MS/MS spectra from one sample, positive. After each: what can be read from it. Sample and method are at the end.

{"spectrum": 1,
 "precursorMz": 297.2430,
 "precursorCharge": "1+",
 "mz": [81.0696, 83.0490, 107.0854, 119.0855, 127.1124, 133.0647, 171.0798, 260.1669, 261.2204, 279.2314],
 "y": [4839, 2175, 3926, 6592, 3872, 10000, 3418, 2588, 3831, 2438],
 "assignment": ["C6H9+", "C5H7O+", "C8H11+ (C10H22O3 lost)", "C9H11+ (C9H22O3 lost)", "C8H15O+ (C10H18O2 lost)", "C9H9O+ (C9H24O2 lost)", "", "", "C18H29O+ (2 H2O lost)", "C18H31O2+ (H2O lost)"]}
Interpretation: The ion is C18H33O3+. Likely class: Fatty Acyls. Estimated probability 1.00.

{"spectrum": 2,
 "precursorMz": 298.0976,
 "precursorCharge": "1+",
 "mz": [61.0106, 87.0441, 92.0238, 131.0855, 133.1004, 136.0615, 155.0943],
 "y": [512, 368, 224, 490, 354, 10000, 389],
 "assignment": ["C2H5S+", "", "", "", "", "C5H6N5+ protonated adenine", ""]}
Interpretation: Best structure, with high confidence: 5'-methylthioadenosine, CSCC1OC(n2cnc3c(N)ncnc32)C(O)C1O (C11H15N5O3S, [M+H]+). Likely class: 5'-deoxyribonucleosides. Estimated probability 0.93.
Chance of each structure for C11H15N5O3S [M+H]+: 5'-methylthioadenosine, CSCC1OC(n2cnc3c(N)ncnc32)C(O)C1O (93%); other (7%)

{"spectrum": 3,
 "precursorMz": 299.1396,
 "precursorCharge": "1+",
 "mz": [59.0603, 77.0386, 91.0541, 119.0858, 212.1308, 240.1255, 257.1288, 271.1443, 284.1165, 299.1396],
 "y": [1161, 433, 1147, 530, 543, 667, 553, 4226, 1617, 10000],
 "assignment": ["C2H7N2+", "C6H5+", "C7H7+", "C9H11+ (C8H8N2O3 lost)", "C14H16N2+•", "C15H16N2O+•", "C15H17N2O2+ (C2H2O lost)", "C16H19N2O2+ (CO lost)", "C16H16N2O3+•", "precursor"]}
Interpretation: C17H19N2O3+; most likely C17H18N2O3 as [M+H]+. No structure assigned. Estimated probability 0.84.

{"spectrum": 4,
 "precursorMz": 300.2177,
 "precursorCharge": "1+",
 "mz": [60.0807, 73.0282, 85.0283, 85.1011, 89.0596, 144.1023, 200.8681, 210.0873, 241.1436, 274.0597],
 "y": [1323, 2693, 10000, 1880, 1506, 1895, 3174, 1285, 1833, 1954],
 "assignment": ["C3H10N+", "C3H5O2+", "C4H5O2+", "C6H13+", "", "C7H14NO2+ (C9H16O2 lost)", "", "", "C13H21O4+ (C3H9N lost)", ""]}
Interpretation: Level 3: CAR 9:1 | C16H29NO4 | [M+H]+.

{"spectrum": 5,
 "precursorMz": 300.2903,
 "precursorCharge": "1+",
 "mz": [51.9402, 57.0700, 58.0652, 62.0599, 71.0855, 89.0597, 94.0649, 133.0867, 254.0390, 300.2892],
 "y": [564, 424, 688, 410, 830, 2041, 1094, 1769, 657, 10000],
 "assignment": ["", "C4H9+", "C3H8N+", "C2H8NO+", "C5H11+", "", "C6H8N+", "", "", "precursor"]}
Interpretation: C18H38NO2+; most likely C18H37NO2 as [M+H]+. No structure assigned. Estimated probability 0.96.
Chance of each structure for C18H37NO2 [M+H]+: Palmitoylethanolamide, CCCCCCCCCCCCCCCC(=O)NCCO (18%); other (82%)

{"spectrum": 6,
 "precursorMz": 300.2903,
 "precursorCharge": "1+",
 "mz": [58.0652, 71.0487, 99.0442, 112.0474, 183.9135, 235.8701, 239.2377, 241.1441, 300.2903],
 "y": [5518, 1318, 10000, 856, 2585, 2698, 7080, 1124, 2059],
 "assignment": ["C3H8N+", "C4H7O+", "C5H7O2+", "", "", "", "C16H31O+ (C2H7NO lost)", "", "precursor"]}
Interpretation: The ion is C18H38NO2+. Estimated probability 0.99.

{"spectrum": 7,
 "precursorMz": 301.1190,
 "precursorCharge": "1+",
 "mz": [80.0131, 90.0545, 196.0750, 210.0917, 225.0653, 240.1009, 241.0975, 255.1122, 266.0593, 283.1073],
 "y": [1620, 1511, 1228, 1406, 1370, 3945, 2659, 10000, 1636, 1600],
 "assignment": ["C4H2NO+", "C3H8NO2+", "C13H10NO+ (C3H7NO3 lost)", "C14H12NO+ (C2H5NO3 lost)", "C13H9N2O2+ (C3H8O2 lost)", "C15H14NO2+ (CH3NO2 lost)", "C14H13N2O2+ (C2H4O2 lost)", "C15H15N2O2+ (CH2O2 lost)", "", "C16H15N2O3+ (H2O lost)"]}
Interpretation: C16H17N2O4+; most likely C16H16N2O4 as [M+H]+. No structure assigned. Estimated probability 0.97.

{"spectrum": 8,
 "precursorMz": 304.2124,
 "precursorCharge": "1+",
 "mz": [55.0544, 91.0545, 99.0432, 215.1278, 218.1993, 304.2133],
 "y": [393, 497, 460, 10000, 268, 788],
 "assignment": ["", "C7H7+", "C5H7O2+", "C11H19O4+ (C4H11NO lost)", "", "precursor"]}
Interpretation: Formula only (level 4): ion C15H30NO5+; adduct uncertain.

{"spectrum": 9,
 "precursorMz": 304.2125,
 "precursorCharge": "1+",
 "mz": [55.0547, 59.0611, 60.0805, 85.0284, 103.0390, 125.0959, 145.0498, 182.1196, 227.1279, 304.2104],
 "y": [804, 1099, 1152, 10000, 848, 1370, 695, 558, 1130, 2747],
 "assignment": ["C4H7+", "", "C3H10N+", "C4H5O2+", "C4H7O3+", "C8H13O+ (C7H17NO4 lost)", "C6H9O4+ (C9H21NO lost)", "", "C12H19O4+ (C3H11NO lost)", "precursor"]}
Interpretation: Level 3: CAR 8:0;O | C15H29NO5 | [M+H]+. The places of the oxygens and of any double bond are not determined.

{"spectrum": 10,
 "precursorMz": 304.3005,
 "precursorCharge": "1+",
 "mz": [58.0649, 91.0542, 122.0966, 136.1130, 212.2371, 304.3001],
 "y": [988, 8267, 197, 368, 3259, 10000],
 "assignment": ["C3H8N+", "C7H7+", "", "", "C14H30N+ (C7H8 lost)", "precursor"]}
Interpretation: The ion is C21H38N+. Estimated probability 1.00.

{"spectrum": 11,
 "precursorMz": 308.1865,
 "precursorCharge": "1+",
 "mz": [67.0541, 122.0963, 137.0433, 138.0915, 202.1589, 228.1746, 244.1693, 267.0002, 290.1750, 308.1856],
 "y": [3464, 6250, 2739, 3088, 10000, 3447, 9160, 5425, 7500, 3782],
 "assignment": ["C5H7+", "C8H12N+ (C9H14O4 lost)", "", "C8H12NO+ (C9H14O3 lost)", "C14H20N+ (C3H6O4 lost)", "C16H22N+ (CH4O4 lost)", "C16H22NO+ (CH2O2 + H2O lost)", "", "C17H24NO3+ (H2O lost)", "precursor"]}
Interpretation: C17H26NO4+; most likely C17H25NO4 as [M+H]+. No structure assigned. Estimated probability 0.89.
Chance of each structure for C17H25NO4 [M+H]+: 2-cyano-2,3-dicyclohexylbutanedioic acid, N#CC(C(=O)O)(C1CCCCC1)C(C(=O)O)C1CCCCC1 (7%); CCCC1C(=O)CNC2(C(O)C3C=CCCC3)C(=O)OC12C (3%); other (90%)

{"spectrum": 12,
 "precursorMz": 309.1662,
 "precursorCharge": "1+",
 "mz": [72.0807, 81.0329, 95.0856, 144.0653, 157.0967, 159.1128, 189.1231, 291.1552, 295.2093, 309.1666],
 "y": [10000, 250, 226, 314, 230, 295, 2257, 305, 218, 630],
 "assignment": ["C4H10N+", "", "", "", "", "", "C8H17N2O3+ (C4H8O4 lost)", "", "", "precursor"]}
Interpretation: Level 4: C12H24N2O7 | [M+H]+.

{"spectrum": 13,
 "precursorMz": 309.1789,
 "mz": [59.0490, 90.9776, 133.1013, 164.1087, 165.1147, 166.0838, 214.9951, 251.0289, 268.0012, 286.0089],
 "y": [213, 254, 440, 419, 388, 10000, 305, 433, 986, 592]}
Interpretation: No confident match or formula.

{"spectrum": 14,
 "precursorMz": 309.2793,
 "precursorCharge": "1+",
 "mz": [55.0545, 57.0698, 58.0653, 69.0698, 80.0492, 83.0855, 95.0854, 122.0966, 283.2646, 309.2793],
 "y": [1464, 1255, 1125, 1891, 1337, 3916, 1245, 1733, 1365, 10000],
 "assignment": ["C4H7+", "C4H9+", "", "C5H9+", "", "C6H11+", "C7H11+", "", "", "precursor"]}
Interpretation: The ion is C20H37O2+. Estimated probability 0.97.

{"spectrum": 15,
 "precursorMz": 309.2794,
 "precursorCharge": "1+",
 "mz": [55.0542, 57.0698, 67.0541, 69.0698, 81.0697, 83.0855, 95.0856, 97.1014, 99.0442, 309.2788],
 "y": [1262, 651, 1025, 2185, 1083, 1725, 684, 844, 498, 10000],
 "assignment": ["C4H7+", "C4H9+", "C5H7+", "C5H9+", "C6H9+", "C6H11+", "C7H11+", "C7H13+", "C5H7O2+", "precursor"]}
Interpretation: The ion is C20H37O2+. Estimated probability 1.00.

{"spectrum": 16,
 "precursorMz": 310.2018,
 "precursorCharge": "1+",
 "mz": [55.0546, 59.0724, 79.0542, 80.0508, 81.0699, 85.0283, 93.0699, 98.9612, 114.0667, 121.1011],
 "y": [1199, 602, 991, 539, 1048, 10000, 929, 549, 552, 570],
 "assignment": ["C4H7+", "", "C6H7+", "", "C6H9+", "C4H5O2+", "C7H9+", "", "", "C9H13+ (C8H15NO4 lost)"]}
Interpretation: The ion is C17H28NO4+. Likely class: Fatty Acyls. Estimated probability 1.00.

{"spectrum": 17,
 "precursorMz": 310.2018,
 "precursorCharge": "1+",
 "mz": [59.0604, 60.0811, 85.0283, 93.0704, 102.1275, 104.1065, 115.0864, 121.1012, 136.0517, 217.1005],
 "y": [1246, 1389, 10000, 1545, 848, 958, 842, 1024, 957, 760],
 "assignment": ["", "C3H10N+", "C4H5O2+", "C7H9+", "C6H16N+", "C5H14NO+", "", "C9H13+ (C8H15NO4 lost)", "", ""]}
Interpretation: [M+H]+ of CAR 10:3, C17H27NO4 (rule-based lipid annotation).

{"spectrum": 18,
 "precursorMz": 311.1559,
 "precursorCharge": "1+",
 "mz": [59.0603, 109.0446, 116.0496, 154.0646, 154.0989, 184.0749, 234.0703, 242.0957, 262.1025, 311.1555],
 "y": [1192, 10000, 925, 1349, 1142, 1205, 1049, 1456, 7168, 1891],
 "assignment": ["C2H7N2+", "C7H6F+ fluorobenzyl", "", "C11H8N+ (C8H12FNO lost)", "", "C12H10NO+ (C7H10FN lost)", "C16H9FN+ (C3H11NO lost)", "", "C18H13FN+ (CH7NO lost)", "precursor"]}
Interpretation: Best structure, with high confidence: N-desmethyl-citalopram, CNCCCC1(c2ccc(F)cc2)OCc2cc(C#N)ccc21 (C19H19FN2O, [M+H]+). Likely class: Benzene and substituted derivatives. Estimated probability 0.91.
Chance of each structure for C19H19FN2O [M+H]+: N-desmethyl-citalopram, CNCCCC1(c2ccc(F)cc2)OCc2cc(C#N)ccc21 (91%); other (9%)

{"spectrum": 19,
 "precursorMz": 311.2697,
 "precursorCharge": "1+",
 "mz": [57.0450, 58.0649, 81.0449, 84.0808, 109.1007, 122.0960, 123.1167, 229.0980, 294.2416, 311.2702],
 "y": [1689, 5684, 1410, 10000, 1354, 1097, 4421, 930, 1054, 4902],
 "assignment": ["C2H5N2+", "C3H8N+", "C4H5N2+", "C5H10N+", "C8H13+", "C8H12N+ (C10H23NO2 lost)", "C9H15+ (C9H20N2O2 lost)", "", "C18H32NO2+ (NH3 lost)", "precursor"]}
Interpretation: C18H35N2O2+; most likely C18H34N2O2 as [M+H]+. No structure assigned. Estimated probability 0.84.
Chance of each structure for C18H34N2O2 [M+H]+: CC(=O)CCCCCCC(=O)NC1CC(C)(C)NC(C)(C)C1 (in silico) (7%); CC1(C)CC(NC(=O)CCCCCCCC=O)CC(C)(C)N1 (in silico) (3%); other (90%)

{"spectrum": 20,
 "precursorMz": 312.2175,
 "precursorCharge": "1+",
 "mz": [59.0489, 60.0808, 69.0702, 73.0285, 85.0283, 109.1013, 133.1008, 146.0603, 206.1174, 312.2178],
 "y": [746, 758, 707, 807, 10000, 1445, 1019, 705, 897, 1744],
 "assignment": ["C3H7O+", "C3H10N+", "C5H9+", "C3H5O2+", "C4H5O2+", "C8H13+", "C10H13+ (C7H17NO4 lost)", "C9H8NO+ (C8H22O3 lost)", "", "precursor"]}
Interpretation: The ion is C17H30NO4+. Likely class: Fatty Acyls. Estimated probability 1.00.

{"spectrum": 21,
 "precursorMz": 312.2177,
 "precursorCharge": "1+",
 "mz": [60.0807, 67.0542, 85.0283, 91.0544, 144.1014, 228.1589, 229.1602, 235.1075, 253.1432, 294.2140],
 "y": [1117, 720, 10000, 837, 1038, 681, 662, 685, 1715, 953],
 "assignment": ["C3H10N+", "C5H7+", "C4H5O2+", "C7H7+", "C7H14NO2+ (C10H16O2 lost)", "C12H22NO3+ (C5H8O lost)", "", "", "C14H21O4+ (C3H9N lost)", ""]}
Interpretation: Fragments are those of a acylcarnitine. Mass fits CAR 10:2, C17H29NO4, as [M+H]+.

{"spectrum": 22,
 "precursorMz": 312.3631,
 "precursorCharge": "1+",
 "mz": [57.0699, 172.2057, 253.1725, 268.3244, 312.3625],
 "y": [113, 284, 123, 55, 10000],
 "assignment": ["C4H9+", "C11H26N+ (C10H20 lost)", "", "", "precursor"]}
Interpretation: The ion is C21H46N+. Estimated probability 0.99.
Chance of each structure for C21H45N [M+H]+: N-Methyldidecylamine, CCCCCCCCCCN(C)CCCCCCCCCC (28%); other (72%)

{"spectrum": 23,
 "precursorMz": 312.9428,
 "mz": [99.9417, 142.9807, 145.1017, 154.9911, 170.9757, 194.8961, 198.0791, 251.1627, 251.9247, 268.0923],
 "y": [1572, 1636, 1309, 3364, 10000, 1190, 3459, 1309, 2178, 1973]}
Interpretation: Unknown.

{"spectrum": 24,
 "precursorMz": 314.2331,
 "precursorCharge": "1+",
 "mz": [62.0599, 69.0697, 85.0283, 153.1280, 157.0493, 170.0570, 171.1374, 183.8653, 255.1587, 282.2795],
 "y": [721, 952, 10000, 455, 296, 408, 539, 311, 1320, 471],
 "assignment": ["C2H8NO+", "C5H9+", "C4H5O2+", "C10H17O+ (C7H15NO3 lost)", "", "", "C10H19O2+ (C7H13NO2 lost)", "", "C14H23O4+ (C3H9N lost)", ""]}
Interpretation: Level 3: CAR 10:1 | C17H31NO4 | [M+H]+.

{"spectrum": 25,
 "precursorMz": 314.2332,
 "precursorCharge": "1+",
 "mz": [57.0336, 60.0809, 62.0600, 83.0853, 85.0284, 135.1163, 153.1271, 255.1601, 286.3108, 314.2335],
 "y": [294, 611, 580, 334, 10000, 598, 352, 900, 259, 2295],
 "assignment": ["", "C3H10N+", "C2H8NO+", "", "C4H5O2+", "C10H15+ (C7H17NO4 lost)", "", "C14H23O4+ (C3H9N lost)", "", "precursor"]}
Interpretation: CAR 10:1, C17H31NO4, [M+H]+; acylcarnitine by its class-specific fragments. The chain is known only by its carbons and double bonds.

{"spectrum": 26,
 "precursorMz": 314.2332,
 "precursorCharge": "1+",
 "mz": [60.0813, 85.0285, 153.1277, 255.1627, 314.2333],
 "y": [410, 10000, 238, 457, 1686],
 "assignment": ["C3H10N+", "C4H5O2+", "", "", "precursor"]}
Interpretation: The ion is C17H32NO4+. Likely class: Fatty Acyls. Estimated probability 1.00.

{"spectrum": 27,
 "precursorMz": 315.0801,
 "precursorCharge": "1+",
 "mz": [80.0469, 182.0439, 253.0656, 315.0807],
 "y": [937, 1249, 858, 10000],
 "assignment": ["C3H7NNa+", "C8H8NO4+ (C2H8NNaO4 lost)", "C7H13N2O8+ (C3H3Na lost)", "precursor"]}
Interpretation: Best structure, with high confidence: EDTA, O=C(O)CN(CCN(CC(=O)O)CC(=O)O)CC(=O)O (C10H16N2O8, [M+Na]+). Estimated probability 0.95.
Chance of each structure for C10H16N2O8 [M+Na]+: EDTA, O=C(O)CN(CCN(CC(=O)O)CC(=O)O)CC(=O)O (95%); other (5%)

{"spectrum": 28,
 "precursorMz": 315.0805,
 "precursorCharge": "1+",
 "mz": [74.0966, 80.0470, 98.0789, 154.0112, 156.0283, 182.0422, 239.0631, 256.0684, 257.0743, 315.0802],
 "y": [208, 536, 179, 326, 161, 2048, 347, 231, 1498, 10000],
 "assignment": ["", "", "", "C4H5NNaO4+ (C6H11NO4 lost)", "C6H6NO4+ (C4H10NNaO4 lost)", "C6H9NNaO4+ (C4H7NO4 lost)", "C8H12N2NaO5+ (C2H4O3 lost)", "", "C8H14N2NaO6+ (C2H2O2 lost)", "precursor"]}
Interpretation: Formula C10H16N2O8, ion [M+Na]+. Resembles EDTA (O=C(O)CN(CCN(CC(=O)O)CC(=O)O)CC(=O)O) but not peak for peak; possibly an isomer.

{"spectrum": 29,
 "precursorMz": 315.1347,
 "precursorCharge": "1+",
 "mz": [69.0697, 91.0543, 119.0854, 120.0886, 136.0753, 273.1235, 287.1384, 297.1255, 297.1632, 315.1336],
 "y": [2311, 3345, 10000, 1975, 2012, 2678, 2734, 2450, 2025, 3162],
 "assignment": ["C5H9+", "C7H7+", "C9H11+ (C8H8N2O4 lost)", "", "C8H10NO+ (C9H9NO3 lost)", "C15H17N2O3+ (C2H2O lost)", "C16H19N2O3+ (CO lost)", "", "", "precursor"]}
Interpretation: C17H19N2O4+; most likely C17H18N2O4 as [M+H]+. No structure assigned. Estimated probability 0.79.

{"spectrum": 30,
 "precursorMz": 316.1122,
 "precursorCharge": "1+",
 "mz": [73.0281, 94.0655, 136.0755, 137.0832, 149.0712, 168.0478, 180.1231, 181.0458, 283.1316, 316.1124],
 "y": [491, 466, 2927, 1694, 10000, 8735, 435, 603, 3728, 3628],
 "assignment": ["", "", "C8H10NO+ (piece *Cc1[nH]cc(C)c(=O)c1C)", "C8H11NO+•", "C8H9N2O+ (piece *c1nc2cc(OC)ccc2[nH]1)", "C8H10NOS+ (piece *SCc1[nH]cc(C)c(=O)c1C)", "", "", "C16H17N3O2+•", "precursor"]}
Interpretation: Neutral formula C16H17N3O2S ([M+H]+); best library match Omeprazole 4-desmethylthioether, SMILES COc1ccc2[nH]c(SCc3[nH]cc(C)c(=O)c3C)nc2c1. (Organoheterocyclic compounds / Benzimidazoles).

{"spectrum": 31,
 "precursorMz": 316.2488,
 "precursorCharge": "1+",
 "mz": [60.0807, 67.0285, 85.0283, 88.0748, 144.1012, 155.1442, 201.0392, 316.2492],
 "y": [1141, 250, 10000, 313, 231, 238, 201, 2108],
 "assignment": ["C3H10N+", "", "C4H5O2+", "", "", "", "", "precursor"]}
Interpretation: The ion is C17H34NO4+. Likely class: Fatty Acyls. Estimated probability 1.00.

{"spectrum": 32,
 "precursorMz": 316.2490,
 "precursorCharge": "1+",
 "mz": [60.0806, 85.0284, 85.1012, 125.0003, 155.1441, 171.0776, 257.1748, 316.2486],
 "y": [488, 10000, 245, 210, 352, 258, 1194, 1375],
 "assignment": ["C3H10N+", "C4H5O2+", "C6H13+", "", "", "", "C14H25O4+ (C3H9N lost)", "precursor"]}
Interpretation: C17H33NO4, seen as [M+H]+: CAR 10:0. Class: acylcarnitine.

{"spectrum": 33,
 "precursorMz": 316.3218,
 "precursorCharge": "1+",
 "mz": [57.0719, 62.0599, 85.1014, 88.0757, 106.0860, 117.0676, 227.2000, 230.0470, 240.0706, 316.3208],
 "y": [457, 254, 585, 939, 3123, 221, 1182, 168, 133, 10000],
 "assignment": ["", "", "C6H13+", "", "", "", "", "", "", "precursor"]}
Interpretation: The ion is C19H42NO2+. Estimated probability 1.00.

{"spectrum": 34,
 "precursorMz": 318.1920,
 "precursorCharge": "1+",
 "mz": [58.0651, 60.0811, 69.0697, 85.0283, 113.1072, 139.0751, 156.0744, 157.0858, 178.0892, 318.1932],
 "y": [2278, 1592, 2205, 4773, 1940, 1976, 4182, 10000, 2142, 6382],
 "assignment": ["C3H8N+", "C3H10N+", "C5H9+", "C4H5O2+", "", "C8H11O2+ (C7H17NO4 lost)", "", "C8H13O3+ (C7H15NO3 lost)", "", "precursor"]}
Interpretation: Fragments are those of a acylcarnitine. Mass fits CAR 8:1;O2, C15H27NO6, as [M+H]+.

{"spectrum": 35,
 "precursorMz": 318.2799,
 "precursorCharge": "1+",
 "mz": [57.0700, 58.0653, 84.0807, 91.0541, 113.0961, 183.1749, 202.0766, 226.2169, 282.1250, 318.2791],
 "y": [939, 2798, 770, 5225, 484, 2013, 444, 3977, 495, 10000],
 "assignment": ["C4H9+", "C3H8N+", "C5H10N+", "C7H7+", "C7H13O+", "C12H23O+ (C9H13N lost)", "", "C14H28NO+ (C7H8 lost)", "", "precursor"]}
Interpretation: The ion is C21H36NO+. Likely class: Benzene and substituted derivatives. Estimated probability 1.00.

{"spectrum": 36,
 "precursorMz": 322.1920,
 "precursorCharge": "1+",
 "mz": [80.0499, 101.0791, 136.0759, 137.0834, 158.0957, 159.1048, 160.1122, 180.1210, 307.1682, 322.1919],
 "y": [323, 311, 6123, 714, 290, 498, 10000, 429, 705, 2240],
 "assignment": ["", "", "C8H10NO+ (C12H14N2 lost)", "", "", "", "C11H14N+ (C9H10N2O lost)", "", "", "precursor"]}
Interpretation: The ion is C20H24N3O+. Estimated probability 1.00.

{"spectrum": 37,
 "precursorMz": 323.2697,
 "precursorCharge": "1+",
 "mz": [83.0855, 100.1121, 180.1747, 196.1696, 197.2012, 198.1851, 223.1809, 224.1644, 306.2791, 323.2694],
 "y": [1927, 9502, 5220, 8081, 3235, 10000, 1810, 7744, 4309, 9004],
 "assignment": ["C6H11+", "C6H14N+", "C12H22N+ (C7H13NO2 lost)", "C12H22NO+ (C7H13NO lost)", "C12H25N2+ (C7H10O2 lost)", "C12H24NO+ (C7H11NO lost)", "C13H23N2O+ (C6H12O lost)", "C13H22NO2+ (C6H13N lost)", "", "precursor"]}
Interpretation: The ion is C19H35N2O2+. Estimated probability 0.91.

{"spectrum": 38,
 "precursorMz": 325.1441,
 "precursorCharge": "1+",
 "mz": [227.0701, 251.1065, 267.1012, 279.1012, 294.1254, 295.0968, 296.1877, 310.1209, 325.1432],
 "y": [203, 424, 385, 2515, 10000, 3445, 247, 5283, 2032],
 "assignment": ["", "C17H15O2+ (C3H6O2 lost)", "", "C18H15O3+ (C2H6O lost)", "C19H18O3+•", "C18H15O4+ (C2H6 lost)", "", "C19H18O4+•", "precursor"]}
Interpretation: The ion is C20H21O4+. Estimated probability 0.95.
